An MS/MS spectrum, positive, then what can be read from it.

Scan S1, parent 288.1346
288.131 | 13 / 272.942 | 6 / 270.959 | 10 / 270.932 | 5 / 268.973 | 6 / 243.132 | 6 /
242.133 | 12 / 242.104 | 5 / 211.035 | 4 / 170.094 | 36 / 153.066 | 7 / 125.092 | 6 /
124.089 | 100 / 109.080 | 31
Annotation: Composition C15H18N3O3+; not identified further. Class: Carboxylic acids and derivatives. RT 1.6 min.
Annotated peaks: 288.131 C15H18N3O3+ precursor | 153.066 C7H9N2O2+

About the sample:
Source given for the study: animalia
Mass spectrometer: maXis
Preparation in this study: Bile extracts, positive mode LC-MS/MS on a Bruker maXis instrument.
Method: positive mode LC-MS/MS, maXis
Material: bile
Study: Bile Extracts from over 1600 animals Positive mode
